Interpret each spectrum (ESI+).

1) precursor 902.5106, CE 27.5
67.0551 (42, C5H7+), 79.0549 (35, C6H7+), 81.0705 (41, C6H9+), 93.0704 (50, C7H9+), 95.0861 (53, C7H11+), 107.0859 (35, C8H11+), 121.1014 (21, C9H13+), 135.1169 (53, C10H15+), 145.1012 (30, C11H13+), 163.1118 (60, C11H15O+), 227.1278 (75, C12H19O4+), 283.1539 (100, C15H23O5+), 335.2580 (91, C21H35O3+), 543.3681 (97, C33H51O6+)
Call: Likely formula C45H72O17 ([M+NH4]+, ion C45H76NO17+).

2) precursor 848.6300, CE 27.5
59.0500 (41, C3H7O+), 71.0863 (100, C5H11+), 85.1018 (89, C6H13+), 87.0447 (17, C4H7O2+), 89.0603 (77, C4H9O2+), 99.1174 (19, C7H15+), 117.0914 (18, C6H13O2+), 133.0860 (56, C6H13O3+), 155.1798 (12, C11H23+), 177.1122 (23, C8H17O4+), 213.2215 (21, C14H29O+), 227.1281 (15, C12H19O4+), 271.2637 (21, C17H35O2+), 505.3514 (12)
Call: Likely formula C42H86O15 ([M+NH4]+, ion C42H90NO15+). Likely class: Organooxygen compounds.
Possible structures for C42H86O15 [M+NH4]+ (probability): CCCCCCCCCCCOCC(C)OCC(C)OCC(C)OCCOCCOCCOCCOCCOCCOCCOCCOCCOCCOCCO (in silico) (15%); CCCCCCCCCCCCCCOCCOCCOCCOCCOCCOCCOCCOCCOCCOCCOCCOCCOCCOCCO (6%); something else (79%)

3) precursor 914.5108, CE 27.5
67.0550 (20, C5H7+), 79.0549 (24, C6H7+), 81.0706 (26, C6H9+), 91.0548 (30, C7H7+), 93.0704 (21, C7H9+), 95.0861 (14, C7H11+), 97.0653 (18, C6H9O+), 105.0703 (34, C8H9+), 119.0858 (19, C9H11+), 133.1013 (15, C10H13+), 147.1170 (14, C11H15+), 275.2007 (30, C18H27O2+), 281.1746 (21, C16H25O4+), 555.3682 (100, C34H51O6+)
Call: Likely formula C46H72O17 ([M+NH4]+, ion C46H76NO17+).

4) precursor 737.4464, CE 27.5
55.0551 (44, C4H7+), 67.0551 (72, C5H7+), 79.0549 (53, C6H7+), 81.0706 (69, C6H9+), 91.0548 (53, C7H7+), 93.0705 (59, C7H9+), 95.0861 (47, C7H11+), 105.0703 (47, C8H9+), 107.0860 (37, C8H11+), 119.0859 (36, C9H11+), 131.0856 (40, C10H11+), 525.3578 (86, C33H49O5+), 543.3683 (100, C33H51O6+ (loss of C7H14O6)), 575.3972 (36)
Call: The ion is C40H65O12+.

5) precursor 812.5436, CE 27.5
60.0816 (6, C3H10N+), 71.0738 (4), 86.0971 (32, C5H12N+), 98.9847 (4, H4O4P+), 125.0001 (21, C2H6O4P+), 184.0735 (100, C5H15NO4P+)
Call: The ion is C44H79NO10P+. Likely class: Glycerophospholipids.

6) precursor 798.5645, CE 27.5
60.0816 (6, C3H10N+), 86.0971 (30, C5H12N+), 125.0001 (22, C2H6O4P+), 184.0734 (100, C5H15NO4P+)
Call: [M+H]+ of PC 36:4;O, C44H80NO9P.

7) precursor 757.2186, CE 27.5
121.0287 (25, C7H5O2+), 283.0602 (45, C16H11O5+), 295.0602 (70, C17H11O5+), 307.0604 (47, C18H11O5+), 313.0707 (35), 321.0760 (24, C19H13O5+), 325.0707 (100, C18H13O6+), 337.0706 (85, C19H13O6+), 349.0706 (37, C20H13O6+), 379.0816 (55, C21H15O7+), 391.0812 (27, C22H15O7+), 403.0809 (25, C23H15O7+), 457.1135 (27, C23H21O10+), 619.1661 (67, C29H31O15+ (loss of C4H10O5))
Call: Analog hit: Vicenin 2 | O=c1cc(-c2ccc(O)cc2)oc2c(C3OC(CO)C(O)C(O)C3O)c(O)c(C3OC(CO)C(O)C(O)C3O)c(O)c12 | [M+H]+ | delta +162.0528 | +C6H10O5. 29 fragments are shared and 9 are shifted. Formula C33H40O20, [M+H]+. Probably a hexose added (glycoside); the site is not known. The scaffold is a hypothesis.

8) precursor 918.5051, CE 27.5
67.0551 (51, C5H7+), 79.0549 (32, C6H7+), 81.0706 (56, C6H9+), 91.0548 (33, C7H7+), 93.0704 (46, C7H9+), 95.0861 (36, C7H11+), 105.0703 (23, C8H9+), 107.0859 (23, C8H11+), 133.1013 (34, C10H13+), 299.1490 (94, C15H23O6+), 335.2581 (100, C21H35O3+), 559.3629 (35, C33H51O7+), 685.3946 (25), 703.4044 (30)
Call: Likely formula C45H72O18 ([M+NH4]+, ion C45H76NO18+).

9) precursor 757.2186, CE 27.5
121.0287 (25, C7H5O2+), 283.0602 (45, C16H11O5+), 295.0602 (70, C17H11O5+), 307.0604 (47, C18H11O5+), 313.0707 (35), 321.0760 (24, C19H13O5+), 325.0707 (100, C18H13O6+), 337.0706 (85, C19H13O6+), 349.0706 (37, C20H13O6+), 379.0816 (55, C21H15O7+), 391.0812 (27, C22H15O7+), 403.0809 (25, C23H15O7+), 457.1135 (27, C23H21O10+), 619.1661 (67, C29H31O15+ (loss of C4H10O5))
Call: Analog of Vicenin 2 (O=c1cc(-c2ccc(O)cc2)oc2c(C3OC(CO)C(O)C(O)C3O)c(O)c(C3OC(CO)C(O)C(O)C3O)c(O)c12); mass difference +162.0528, +C6H10O5. 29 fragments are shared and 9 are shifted. Formula C33H40O20, [M+H]+. Probably a hexose added (glycoside); the site is not known. Treat the relationship as a lead only.

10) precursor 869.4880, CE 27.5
67.0550 (80, C5H7+), 79.0550 (71, C6H7+), 81.0342 (78, C5H5O+), 81.0706 (72, C6H9+), 83.0498 (38, C5H7O+), 91.0548 (67, C7H7+), 93.0705 (77, C7H9+), 95.0861 (47, C7H11+), 105.0702 (50, C8H9+), 121.1014 (57, C9H13+), 131.0856 (41, C10H11+), 173.0447 (82, C7H9O5+), 335.2581 (100, C21H35O3+), 527.3731 (60, C33H51O5+)
Call: The ion is C45H73O16+.

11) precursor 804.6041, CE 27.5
57.0708 (100, C4H9+), 59.0500 (29, C3H7O+), 71.0863 (64, C5H11+), 85.1019 (63, C6H13+), 87.0447 (8, C4H7O2+), 89.0603 (46, C4H9O2+), 99.1174 (13, C7H15+), 117.0914 (11, C6H13O2+), 133.0860 (34, C6H13O3+), 155.1792 (8, C11H23+), 177.1125 (13, C8H17O4+), 184.0735 (16, C9H12O4+•), 213.2213 (12, C14H29O+), 271.2631 (14, C17H35O2+)
Call: Likely formula C40H82O14 ([M+NH4]+, ion C40H86NO14+). Likely class: Organooxygen compounds.
Possible structures for C40H82O14 [M+NH4]+ (probability): CCCCCCCCCCCCCCOCCOCCOCCOCCOCCOCCOCCOCCOCCOCCOCCOCCOCCO (51%); something else (49%)

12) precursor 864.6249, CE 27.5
71.0864 (41, C5H11+), 73.0656 (6, C4H9O+), 85.1019 (33, C6H13+), 87.0447 (19, C4H7O2+), 89.0603 (100, C4H9O2+), 99.1174 (5, C7H15+), 103.0759 (7, C5H11O2+), 117.0915 (5, C6H13O2+), 131.0704 (7, C6H11O3+), 133.0861 (72, C6H13O3+), 175.0965 (5, C8H15O4+), 177.1123 (27, C8H17O4+), 221.1382 (5, C10H21O5+)
Call: Likely formula C42H86O16 ([M+NH4]+, ion C42H90NO16+). Likely class: Organooxygen compounds.
Possible structures for C42H86O16 [M+NH4]+ (probability): CCCCCCCCCCCCOCCOCCOCCOCCOCCOCCOCCOCCOCCOCCOCCOCCOCCOCCOCCO (30%); something else (70%)

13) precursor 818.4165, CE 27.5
67.0551 (17, C5H7+), 79.0549 (18, C6H7+), 81.0705 (15, C6H9+), 91.0548 (17, C7H7+), 97.1017 (16, C7H13+), 105.0703 (12, C8H9+), 117.0702 (22, C9H9+), 125.0963 (19, C8H13O+), 131.0855 (14, C10H11+), 215.1429 (25, C15H19O+), 227.1270 (14), 441.2634 (50, C27H37O5+), 459.2740 (100, C27H39O6+), 477.2846 (11, C27H41O7+)
Call: Likely formula C39H60O17 ([M+NH4]+, ion C39H64NO17+).

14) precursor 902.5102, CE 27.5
67.0550 (32, C5H7+), 79.0549 (30, C6H7+), 81.0705 (34, C6H9+), 93.0704 (38, C7H9+), 95.0861 (41, C7H11+), 107.0859 (25, C8H11+), 121.1014 (16, C9H13+), 135.1169 (36, C10H15+), 145.1012 (21, C11H13+), 163.1118 (39, C11H15O+), 227.1277 (47, C12H19O4+), 283.1539 (56, C15H23O5+), 335.2579 (100, C21H35O3+), 543.3681 (98, C33H51O6+)
Call: Likely formula C45H72O17 ([M+NH4]+, ion C45H76NO17+).

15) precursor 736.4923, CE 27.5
55.0544 (11, C4H7+), 58.0653 (17, C3H8N+), 67.0542 (33, C5H7+), 79.0540 (33, C6H7+), 81.0697 (30, C6H9+), 91.0548 (19, C7H7+), 93.0705 (38, C7H9+), 95.0861 (24, C7H11+), 105.0703 (10, C8H9+), 107.0860 (16, C8H11+), 121.1015 (14, C9H13+), 236.1493 (51, C10H22NO5+), 237.1526 (10), 595.4722 (100, C39H63O4+ (loss of C2H8NO4P))
Call: Level 3: PE 36:6 | C41H70NO8P | [M+H]+.

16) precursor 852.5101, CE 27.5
67.0550 (65, C5H7+), 79.0549 (49, C6H7+), 81.0705 (69, C6H9+), 91.0548 (69, C7H7+), 93.0704 (48, C7H9+), 105.0703 (54, C8H9+), 107.0859 (40, C8H11+), 109.1015 (48, C8H13+), 133.1013 (70, C10H13+), 151.1117 (37, C10H15O+), 253.1434 (100, C14H21O4+), 273.1849 (54, C18H25O2+), 291.1954 (73, C18H27O3+), 365.2320 (39, C21H33O5+)
Call: Likely formula C45H70O14 ([M+NH4]+, ion C45H74NO14+).

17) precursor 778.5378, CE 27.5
60.0816 (6, C3H10N+), 86.0971 (28, C5H12N+), 125.0001 (22, C2H6O4P+), 184.0735 (100, C5H15NO4P+)
Call: Lipid: PC 36:6 (C44H76NO8P, [M+H]+). Only the total of carbons and double bonds is known.

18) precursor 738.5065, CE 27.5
55.0551 (7, C4H7+), 67.0551 (29, C5H7+), 69.0707 (8, C5H9+), 79.0549 (18, C6H7+), 81.0706 (29, C6H9+), 91.0548 (10, C7H7+), 93.0705 (18, C7H9+), 95.0861 (20, C7H11+), 105.0704 (5, C8H9+), 107.0860 (8, C8H11+), 109.1016 (8, C8H13+), 121.1014 (8, C9H13+), 597.4878 (100, C39H65O4+ (loss of C2H8NO4P)), 598.4919 (5)
Call: Fragments are those of a phosphatidylethanolamine. Mass fits PE 36:5, C41H72NO8P, as [M+H]+.

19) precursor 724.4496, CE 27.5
67.0551 (58, C5H7+), 71.0499 (49, C4H7O+), 79.0549 (21, C6H7+), 81.0706 (100, C6H9+), 91.0548 (39, C7H7+), 93.0705 (26, C7H9+), 105.0703 (20, C8H9+), 107.0860 (19, C8H11+), 123.1171 (23, C9H15+), 133.1013 (29, C10H13+), 301.2010 (20, C16H29O5+), 469.3163 (75, C26H45O7+), 495.3317 (48), 527.3583 (59, C29H51O8+ (loss of C6H15NO6))
Call: Likely formula C35H62O14 ([M+NH4]+, ion C35H66NO14+).

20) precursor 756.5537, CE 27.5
60.0816 (6, C3H10N+), 86.0971 (31, C5H12N+), 125.0001 (22, C2H6O4P+), 184.0734 (100, C5H15NO4P+)
Call: [M+H]+ of PC 34:3, C42H78NO8P (rule-based lipid annotation).

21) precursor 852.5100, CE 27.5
67.0551 (43, C5H7+), 79.0550 (34, C6H7+), 81.0706 (45, C6H9+), 91.0548 (41, C7H7+), 93.0705 (34, C7H9+), 105.0703 (34, C8H9+), 107.0860 (26, C8H11+), 109.1016 (28, C8H13+), 133.1013 (37, C10H13+), 253.1436 (58, C14H21O4+), 273.1849 (36, C18H25O2+), 291.1955 (100, C18H27O3+), 365.2324 (48, C21H33O5+), 655.4209 (32, C39H59O8+ (loss of C6H15NO6))
Call: Likely formula C45H70O14 ([M+NH4]+, ion C45H74NO14+).

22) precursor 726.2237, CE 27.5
67.0551 (17, C5H7+), 83.0499 (35, C5H7O+), 93.0342 (16, C6H5O+), 95.0497 (27, C6H7O+), 99.0082 (21, C4H3O3+), 111.0445 (52, C6H7O2+), 129.0549 (19, C6H9O3+), 139.0391 (23, C7H7O3+), 157.0497 (18, C7H9O4+), 163.0391 (40, C9H7O3+), 273.0605 (18, C11H13O8+), 279.0656 (23, C17H11O4+), 297.0757 (16, C17H13O5+), 447.1137 (100, C18H23O13+)
Call: Likely formula C32H36O18 ([M+NH4]+, ion C32H40NO18+).
Possible structures for C32H36O18 [M+NH4]+ (probability): O=C(OC1CC(O)(C(=O)O)CC(O)C1O)C1C(C(=O)OC2CC(O)(C(=O)O)CC(O)C2O)C(c2ccc(O)c(O)c2)C1c1ccc(O)c(O)c1 (14%); something else (86%)

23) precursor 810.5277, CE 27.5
60.0816 (7, C3H10N+), 71.0737 (5), 86.0971 (33, C5H12N+), 98.9846 (4, H4O4P+), 125.0001 (22, C2H6O4P+), 184.0734 (100, C5H15NO4P+), 810.5284 (4, C44H77NO10P+ precursor)
Call: The ion is C44H77NO10P+. Likely class: Glycerophospholipids.
Possible structures (probability): CCCCCC=CCC1C=CC(=O)C1=CC1OC1CCCC(=O)OC(COC(=O)CCCCCCCCCCCCCCC)COP(=O)(O)OCC[N+](C)(C)C as [M]+ (9%); CCC=CCC=CC=CC(O)CCCCCCCC(=O)OCC(COP(=O)(O)OCC[N+](C)(C)C)OC(=O)CCCCCCCCc1oc(CCC)c(C)c1C as [M+H]+ (5%); CCC=CCC=CC=CC(O)CCCCCCCC(=O)OC(COC(=O)CCCCCCCCc1oc(CCC)c(C)c1C)COP(=O)(O)OCC[N+](C)(C)C as [M+H]+ (4%); CCC=CCC(O)C=CC=CCCCCCCCC(=O)OCC(COP(=O)(O)OCC[N+](C)(C)C)OC(=O)CCCCCCCCc1oc(CCC)c(C)c1C as [M+H]+ (3%); something else (79%)

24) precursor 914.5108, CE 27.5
67.0550 (20, C5H7+), 79.0549 (24, C6H7+), 81.0706 (26, C6H9+), 91.0548 (30, C7H7+), 93.0704 (21, C7H9+), 95.0861 (14, C7H11+), 97.0653 (18, C6H9O+), 105.0703 (34, C8H9+), 119.0858 (19, C9H11+), 133.1013 (15, C10H13+), 147.1170 (14, C11H15+), 275.2007 (30, C18H27O2+), 281.1746 (21, C16H25O4+), 555.3682 (100, C34H51O6+)
Call: Likely formula C46H72O17 ([M+NH4]+, ion C46H76NO17+).

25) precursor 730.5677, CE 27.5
57.0708 (100, C4H9+), 59.0500 (35, C3H7O+), 71.0863 (73, C5H11+), 85.1018 (62, C6H13+), 89.0603 (25, C4H9O2+), 99.1174 (11, C7H15+), 117.0914 (16, C6H13O2+), 133.0860 (19, C6H13O3+), 155.1793 (9, C11H23+), 177.1125 (8, C8H17O4+), 184.0733 (5), 213.2215 (17, C14H29O+), 271.2632 (19, C17H35O2+), 327.2010 (6, C14H31O8+)
Call: Likely formula C37H76O12 ([M+NH4]+, ion C37H80NO12+). Likely class: Organooxygen compounds.
Possible structures for C37H76O12 [M+NH4]+ (probability): CCCCCCCCCCCCOCC(C)OCC(C)OCC(C)OCCOCCOCCOCCOCCOCCOCCOCCO (in silico) (12%); CCCCCCCCCCCCCCCOCCOCCOCCOCCOCCOCCOCCOCCOCCOCCOCCO (6%); something else (82%)

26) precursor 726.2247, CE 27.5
83.0498 (17, C5H7O+), 95.0497 (19, C6H7O+), 99.0082 (24, C4H3O3+), 111.0445 (29, C6H7O2+), 129.0549 (14, C6H9O3+), 135.0442 (18, C8H7O2+), 145.0286 (12, C9H5O2+), 163.0391 (100, C9H7O3+), 273.0608 (49, C11H13O8+), 279.0656 (23, C17H11O4+), 297.0757 (15, C17H13O5+), 325.0705 (17, C18H13O6+), 447.1136 (17, C18H23O13+), 499.1240 (21, C25H23O11+)
Call: Likely formula C32H36O18 ([M+NH4]+, ion C32H40NO18+).
Possible structures for C32H36O18 [M+NH4]+ (probability): O=C(OC1CC(O)(C(=O)O)CC(O)C1O)C1C(C(=O)OC2CC(O)(C(=O)O)CC(O)C2O)C(c2ccc(O)c(O)c2)C1c1ccc(O)c(O)c1 (14%); something else (86%)

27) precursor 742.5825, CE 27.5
67.0551 (17, C5H7+), 69.0708 (11, C5H9+), 79.0549 (12, C6H7+), 81.0705 (13, C6H9+), 91.0549 (10, C7H7+), 93.0704 (11, C7H9+), 94.0657 (17, C6H8N+), 95.0861 (11, C7H11+), 105.0701 (8, C8H9+), 184.0734 (13, C9H12O4+•), 250.2530 (8, C17H32N+), 262.2529 (100, C18H32N+), 544.5084 (30, C36H66NO2+ (loss of C6H14O7)), 562.5189 (16, C36H68NO3+ (loss of C6H12O6))
Call: Likely formula C42H79NO9 ([M+H]+, ion C42H80NO9+). Likely class: Sphingolipids.

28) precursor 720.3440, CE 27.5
55.0551 (10, C4H7+), 67.0551 (10, C5H7+), 81.0706 (12, C6H9+), 91.0549 (14, C7H7+), 93.0705 (10, C7H9+), 99.0082 (13, C4H3O3+), 105.0704 (10, C8H9+), 109.0288 (10, C6H5O2+), 133.1014 (30, C10H13+), 161.0963 (17, C11H13O+), 179.1067 (9, C11H15O2+), 225.1122 (11, C12H17O4+), 299.1491 (100, C15H23O6+), 523.2542 (46, C27H39O10+ (loss of C6H15NO6))
Call: Likely formula C33H50O16 ([M+NH4]+, ion C33H54NO16+).

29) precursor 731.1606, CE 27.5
195.0290 (21, C9H7O5+), 283.0601 (70, C16H11O5+), 295.0601 (72, C17H11O5+), 299.0550 (42, C16H11O6+), 311.0548 (100, C17H11O6+), 325.0705 (40, C18H13O6+), 337.0700 (25), 341.0657 (52, C18H13O7+), 349.0703 (24, C20H13O6+), 365.0655 (36, C20H13O7+), 377.0652 (19, C21H13O7+), 379.0813 (22, C21H15O7+), 395.0762 (27, C21H15O8+), 425.0866 (20, C22H17O9+)
Call: The ion is C37H31O16+. Likely class: 2-arylbenzofuran flavonoids.

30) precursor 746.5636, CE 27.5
57.0708 (100, C4H9+), 59.0500 (23, C3H7O+), 67.0550 (25, C5H7+), 71.0863 (71, C5H11+), 85.1018 (63, C6H13+), 87.0446 (12, C4H7O2+), 89.0603 (69, C4H9O2+), 109.1015 (13, C8H13+), 133.0860 (53, C6H13O3+), 177.1120 (21, C8H17O4+), 184.0734 (29, C9H12O4+•), 213.2213 (14, C14H29O+), 491.3637 (17), 549.4052 (15)
Call: Likely formula C37H76O13 ([M+NH4]+, ion C37H80NO13+). Likely class: Organooxygen compounds.
Possible structures for C37H76O13 [M+NH4]+ (probability): CCCCCCCCOCC(C)OCC(C)OCC(C)OCC(C)OCC(C)OCCOCCOCCOCCOCCOCCOCCO (in silico) (16%); CCCCCCCCCCCCCOCCOCCOCCOCCOCCOCCOCCOCCOCCOCCOCCOCCO (3%); something else (81%)

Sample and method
Study organism: Tamarindus indica
MS platform: Q Exactive
Title: Reference metabolome of Tamarindus indica, several tissues, redundant spectra removed
